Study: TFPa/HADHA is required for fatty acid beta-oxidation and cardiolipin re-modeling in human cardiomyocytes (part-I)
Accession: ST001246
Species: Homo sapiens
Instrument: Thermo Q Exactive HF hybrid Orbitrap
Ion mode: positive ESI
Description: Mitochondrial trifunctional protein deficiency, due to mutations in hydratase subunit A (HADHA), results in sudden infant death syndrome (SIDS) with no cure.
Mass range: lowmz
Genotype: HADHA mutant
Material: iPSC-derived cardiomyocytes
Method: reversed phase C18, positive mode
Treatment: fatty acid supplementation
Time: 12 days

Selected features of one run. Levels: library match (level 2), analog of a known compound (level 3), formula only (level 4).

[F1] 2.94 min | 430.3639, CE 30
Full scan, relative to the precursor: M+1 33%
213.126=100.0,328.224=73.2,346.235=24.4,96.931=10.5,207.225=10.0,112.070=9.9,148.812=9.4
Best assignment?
Not annotated.

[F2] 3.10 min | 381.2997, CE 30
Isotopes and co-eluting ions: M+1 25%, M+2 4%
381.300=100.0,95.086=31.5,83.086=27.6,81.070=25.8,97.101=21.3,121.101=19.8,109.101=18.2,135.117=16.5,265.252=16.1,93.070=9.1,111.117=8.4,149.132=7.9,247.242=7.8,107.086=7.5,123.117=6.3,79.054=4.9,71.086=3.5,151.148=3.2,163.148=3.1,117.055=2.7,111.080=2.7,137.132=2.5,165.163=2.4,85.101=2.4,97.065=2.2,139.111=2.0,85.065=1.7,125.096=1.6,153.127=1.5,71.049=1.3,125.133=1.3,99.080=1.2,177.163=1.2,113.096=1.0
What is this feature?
The ion is C23H41O4+. Likely class: Glycerolipids. Estimated probability 1.00.

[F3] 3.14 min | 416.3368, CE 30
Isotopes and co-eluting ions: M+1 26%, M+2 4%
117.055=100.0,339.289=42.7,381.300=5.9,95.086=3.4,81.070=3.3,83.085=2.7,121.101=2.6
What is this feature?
The ion is C23H46NO5+. Likely class: Glycerolipids. Estimated probability 1.00.

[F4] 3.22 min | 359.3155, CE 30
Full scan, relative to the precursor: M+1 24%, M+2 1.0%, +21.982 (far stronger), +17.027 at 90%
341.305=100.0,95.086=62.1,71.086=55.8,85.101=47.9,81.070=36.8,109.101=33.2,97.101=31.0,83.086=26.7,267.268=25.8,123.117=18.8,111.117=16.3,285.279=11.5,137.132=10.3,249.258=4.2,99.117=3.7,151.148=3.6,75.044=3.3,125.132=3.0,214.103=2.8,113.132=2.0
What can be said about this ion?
[M+H]+ of C21H42O4. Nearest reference: MG 18:0; the fit is partial. (monoacylglycerol)

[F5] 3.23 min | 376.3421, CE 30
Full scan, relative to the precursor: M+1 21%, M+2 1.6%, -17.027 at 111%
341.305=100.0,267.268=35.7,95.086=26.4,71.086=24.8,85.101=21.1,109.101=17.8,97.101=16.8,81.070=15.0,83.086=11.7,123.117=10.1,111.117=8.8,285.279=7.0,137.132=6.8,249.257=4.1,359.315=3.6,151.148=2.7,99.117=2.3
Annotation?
MG 18:0, C21H42O4, [M+NH4]+ (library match). Belongs to monoacylglycerol.

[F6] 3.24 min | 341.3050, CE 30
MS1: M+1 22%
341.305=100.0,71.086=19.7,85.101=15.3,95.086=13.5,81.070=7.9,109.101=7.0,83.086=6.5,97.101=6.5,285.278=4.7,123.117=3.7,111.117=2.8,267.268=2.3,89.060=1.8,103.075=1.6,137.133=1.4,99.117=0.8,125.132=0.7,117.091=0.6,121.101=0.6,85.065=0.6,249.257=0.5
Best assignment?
The ion is C21H41O3+. Likely class: Glycerolipids. Estimated probability 1.00.

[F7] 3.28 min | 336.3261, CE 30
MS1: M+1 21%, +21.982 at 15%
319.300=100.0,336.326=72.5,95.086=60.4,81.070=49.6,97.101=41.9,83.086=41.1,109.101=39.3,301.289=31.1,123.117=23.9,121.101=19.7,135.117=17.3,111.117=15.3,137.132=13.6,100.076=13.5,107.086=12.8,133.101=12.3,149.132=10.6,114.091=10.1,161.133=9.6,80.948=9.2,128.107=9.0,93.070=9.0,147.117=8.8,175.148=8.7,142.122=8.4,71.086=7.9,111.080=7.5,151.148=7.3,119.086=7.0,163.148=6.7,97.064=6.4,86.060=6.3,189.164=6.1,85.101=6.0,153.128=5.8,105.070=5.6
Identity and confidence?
Ion C22H42NO+, likely [M+H]+ of C22H41NO; structure open. Estimated probability 0.95.

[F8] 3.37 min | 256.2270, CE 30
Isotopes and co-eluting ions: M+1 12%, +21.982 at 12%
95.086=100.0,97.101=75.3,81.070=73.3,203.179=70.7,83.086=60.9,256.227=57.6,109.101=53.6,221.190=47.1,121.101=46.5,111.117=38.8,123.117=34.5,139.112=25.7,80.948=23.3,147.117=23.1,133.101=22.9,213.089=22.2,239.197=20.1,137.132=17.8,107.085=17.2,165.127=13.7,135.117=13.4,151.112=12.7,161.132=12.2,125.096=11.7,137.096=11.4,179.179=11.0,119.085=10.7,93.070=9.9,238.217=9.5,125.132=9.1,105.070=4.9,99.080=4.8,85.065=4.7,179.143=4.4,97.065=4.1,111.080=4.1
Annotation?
The ion is C15H30NO2+. Estimated probability 0.99.
